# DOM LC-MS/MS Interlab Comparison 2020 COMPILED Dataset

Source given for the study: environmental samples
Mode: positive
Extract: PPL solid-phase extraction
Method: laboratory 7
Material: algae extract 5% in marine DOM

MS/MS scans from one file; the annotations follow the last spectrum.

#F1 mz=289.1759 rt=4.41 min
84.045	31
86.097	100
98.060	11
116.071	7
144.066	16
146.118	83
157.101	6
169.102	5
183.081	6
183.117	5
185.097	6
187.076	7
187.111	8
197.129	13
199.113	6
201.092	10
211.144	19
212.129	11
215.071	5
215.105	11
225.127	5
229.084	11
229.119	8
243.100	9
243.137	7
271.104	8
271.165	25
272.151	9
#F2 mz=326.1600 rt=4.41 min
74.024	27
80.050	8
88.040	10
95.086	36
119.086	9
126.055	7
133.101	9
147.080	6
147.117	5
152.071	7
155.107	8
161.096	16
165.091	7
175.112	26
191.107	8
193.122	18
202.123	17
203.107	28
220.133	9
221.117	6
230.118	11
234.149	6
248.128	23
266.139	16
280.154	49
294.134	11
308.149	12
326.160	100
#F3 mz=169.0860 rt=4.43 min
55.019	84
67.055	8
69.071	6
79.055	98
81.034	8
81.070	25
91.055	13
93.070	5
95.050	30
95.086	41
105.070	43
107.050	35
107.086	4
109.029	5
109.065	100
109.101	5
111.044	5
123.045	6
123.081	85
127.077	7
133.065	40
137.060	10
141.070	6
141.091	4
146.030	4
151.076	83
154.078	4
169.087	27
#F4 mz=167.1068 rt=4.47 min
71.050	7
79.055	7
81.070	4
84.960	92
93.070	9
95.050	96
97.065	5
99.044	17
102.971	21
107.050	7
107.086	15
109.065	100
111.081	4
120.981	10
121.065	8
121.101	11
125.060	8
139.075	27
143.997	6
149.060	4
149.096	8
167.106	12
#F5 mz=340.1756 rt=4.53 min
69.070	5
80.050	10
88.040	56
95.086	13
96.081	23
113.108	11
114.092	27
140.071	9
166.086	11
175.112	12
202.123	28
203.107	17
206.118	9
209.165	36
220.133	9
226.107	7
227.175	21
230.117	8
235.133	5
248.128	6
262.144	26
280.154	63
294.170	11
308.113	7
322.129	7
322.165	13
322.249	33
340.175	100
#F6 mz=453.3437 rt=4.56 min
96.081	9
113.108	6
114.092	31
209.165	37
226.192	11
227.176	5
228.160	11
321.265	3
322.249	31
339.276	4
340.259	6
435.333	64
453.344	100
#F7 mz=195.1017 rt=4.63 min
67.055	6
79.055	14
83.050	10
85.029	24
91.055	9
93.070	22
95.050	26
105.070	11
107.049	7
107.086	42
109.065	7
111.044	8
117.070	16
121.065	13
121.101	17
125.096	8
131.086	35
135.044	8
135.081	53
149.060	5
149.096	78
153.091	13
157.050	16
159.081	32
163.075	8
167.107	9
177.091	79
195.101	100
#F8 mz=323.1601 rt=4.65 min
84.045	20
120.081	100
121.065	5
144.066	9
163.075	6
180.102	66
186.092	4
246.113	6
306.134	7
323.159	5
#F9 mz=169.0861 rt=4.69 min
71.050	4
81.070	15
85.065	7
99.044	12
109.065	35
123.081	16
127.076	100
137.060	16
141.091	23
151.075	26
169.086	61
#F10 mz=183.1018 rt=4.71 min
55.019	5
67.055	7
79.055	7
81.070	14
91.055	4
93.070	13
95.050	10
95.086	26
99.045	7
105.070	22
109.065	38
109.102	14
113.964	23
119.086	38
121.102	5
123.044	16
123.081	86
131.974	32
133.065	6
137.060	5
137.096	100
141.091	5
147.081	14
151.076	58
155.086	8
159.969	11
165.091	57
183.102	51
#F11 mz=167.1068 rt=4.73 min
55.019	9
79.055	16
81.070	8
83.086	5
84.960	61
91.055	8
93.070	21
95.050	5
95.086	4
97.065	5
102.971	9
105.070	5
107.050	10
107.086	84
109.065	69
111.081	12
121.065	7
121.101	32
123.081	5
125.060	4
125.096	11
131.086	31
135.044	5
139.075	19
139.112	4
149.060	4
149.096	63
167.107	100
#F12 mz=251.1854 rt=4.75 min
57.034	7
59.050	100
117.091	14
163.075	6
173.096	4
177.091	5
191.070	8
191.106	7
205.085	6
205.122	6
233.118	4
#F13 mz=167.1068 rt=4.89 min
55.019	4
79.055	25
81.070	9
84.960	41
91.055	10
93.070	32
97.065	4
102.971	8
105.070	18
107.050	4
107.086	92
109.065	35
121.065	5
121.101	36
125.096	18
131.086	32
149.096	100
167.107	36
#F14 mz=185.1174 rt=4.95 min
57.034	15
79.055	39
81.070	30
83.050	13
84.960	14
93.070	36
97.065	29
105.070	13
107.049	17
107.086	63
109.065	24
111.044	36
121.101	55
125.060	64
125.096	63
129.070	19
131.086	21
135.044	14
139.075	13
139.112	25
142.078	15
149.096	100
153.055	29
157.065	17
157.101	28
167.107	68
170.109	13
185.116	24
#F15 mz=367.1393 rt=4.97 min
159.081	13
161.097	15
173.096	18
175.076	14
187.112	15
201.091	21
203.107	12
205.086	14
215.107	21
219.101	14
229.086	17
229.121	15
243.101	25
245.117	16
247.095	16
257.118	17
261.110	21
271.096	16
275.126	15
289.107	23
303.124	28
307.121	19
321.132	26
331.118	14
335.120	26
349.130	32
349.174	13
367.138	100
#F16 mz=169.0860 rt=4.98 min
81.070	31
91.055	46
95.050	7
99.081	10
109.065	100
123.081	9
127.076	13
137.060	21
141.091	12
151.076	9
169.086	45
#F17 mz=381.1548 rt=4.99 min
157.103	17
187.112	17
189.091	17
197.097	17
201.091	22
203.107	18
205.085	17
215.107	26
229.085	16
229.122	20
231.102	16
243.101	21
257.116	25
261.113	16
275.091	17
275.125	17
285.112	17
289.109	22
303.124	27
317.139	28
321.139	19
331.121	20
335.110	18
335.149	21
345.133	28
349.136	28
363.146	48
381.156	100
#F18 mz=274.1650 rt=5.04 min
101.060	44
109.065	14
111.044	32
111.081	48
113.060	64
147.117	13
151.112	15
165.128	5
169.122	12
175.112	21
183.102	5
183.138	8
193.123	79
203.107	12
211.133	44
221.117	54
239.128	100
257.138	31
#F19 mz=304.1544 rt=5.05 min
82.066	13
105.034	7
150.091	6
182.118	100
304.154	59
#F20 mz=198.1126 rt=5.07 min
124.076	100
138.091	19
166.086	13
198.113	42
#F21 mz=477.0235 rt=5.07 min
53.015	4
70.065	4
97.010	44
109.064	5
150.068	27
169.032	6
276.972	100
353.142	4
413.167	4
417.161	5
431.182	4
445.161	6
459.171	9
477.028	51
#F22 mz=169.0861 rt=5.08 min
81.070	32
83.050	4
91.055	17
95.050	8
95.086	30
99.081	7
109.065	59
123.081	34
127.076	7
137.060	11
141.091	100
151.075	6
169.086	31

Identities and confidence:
F1 (289.1759): Ion C13H25N2O5+, likely [M+H]+ of C13H24N2O5; structure open. Class: Carboxylic acids and derivatives.
F2 (326.1600): Ion C16H24NO6+, likely [M+H]+ of C16H23NO6; structure open.
Ranked candidates for C16H23NO6 [M+H]+: COC(=O)C(C)C=CC=C(C)C1CNC(C(=O)O)C1CC(=O)O (in silico) 8% | CC(=CC=CC(C)(C)C(=O)O)C1CNC(C(=O)O)C1CC(=O)O 4% | COC(=O)C1NCC(C(C)=CC=CC(C)C(=O)O)C1CC(=O)O (in silico) 3% | COC(=O)CC1C(C(C)=CC=CC(C)C(=O)O)CNC1C(=O)O (in silico) 3% | something else 82%
F3 (169.0860): Ion formula C9H13O3+; adduct and structure open.
F4 (167.1068): Ion formula C10H15O2+; adduct and structure open.
F5 (340.1756): Ion formula C17H26NO6+; adduct and structure open.
F6 (453.3437): Ion formula C24H45N4O4+; adduct and structure open. Class: Lactams. (p = 0.99)
F7 (195.1017): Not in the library, but it fragments like Terrecyclic Acid (C=C1C(=O)CC2C3CCC(C(=O)O)C12CC3(C)C) offset by -54.0470 = -C4H6. Likely C11H14O3, observed as [M+H]+. The scaffold is a hypothesis.
F8 (323.1601): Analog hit: 3-amino-4-((1-methoxy-1-oxo-3-phenylpropan-2-yl)amino)-2-oxobutanoic acid pentanoyl chloride | CCCCC(=O)NC(CNC(Cc1ccccc1)C(=O)OC)C(=O)C(=O)O | [M+H]+ | delta -56.0262 | -C3H4O. So [M+H]+ of C16H22N2O5. The formula is firmer than the structure.
F9 (169.0861): Ion formula C9H13O3+; adduct and structure open. (p = 1.00)
F10 (183.1018): Ion formula C10H15O3+; adduct and structure open. (p = 1.00)
F11 (167.1068): Ion formula C10H15O2+; adduct and structure open. (p = 1.00)
F12 (251.1854): Ion C12H27O5+, likely [M+H]+ of C12H26O5; structure open. Class: Organooxygen compounds.
Ranked candidates for C12H26O5 [M+H]+: Tetrapropylene glycol, CC(O)COC(C)COC(C)COC(C)CO 48% | CC(O)COC(C)COCC(C)OCC(C)O 4% | something else 48%
F13 (167.1068): Ion formula C10H15O2+; adduct and structure open. May be an in-source fragment. (p = 1.00)
F14 (185.1174): Ion formula C10H17O3+; adduct and structure open.
F15 (367.1393): Ion C18H23O8+, likely [M+H]+ of C18H22O8; structure open.
F16 (169.0860): Ion formula C9H13O3+; adduct and structure open. (p = 1.00)
F17 (381.1548): Ion C19H25O8+, likely [M+H]+ of C19H24O8; structure open.
F18 (274.1650): Ion formula C13H24NO5+; adduct and structure open.
F19 (304.1544): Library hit: Cocaine; C17H21NO4; [M+H]+; COC(=O)C1C(OC(=O)c2ccccc2)CC2CCC1N2C.
F20 (198.1126): Ion C10H16NO3+, likely [M+H]+ of C10H15NO3; structure open. (p = 0.73)
F21 (477.0235): Unassigned.
F22 (169.0861): Ion formula C9H13O3+; adduct and structure open. (p = 1.00)
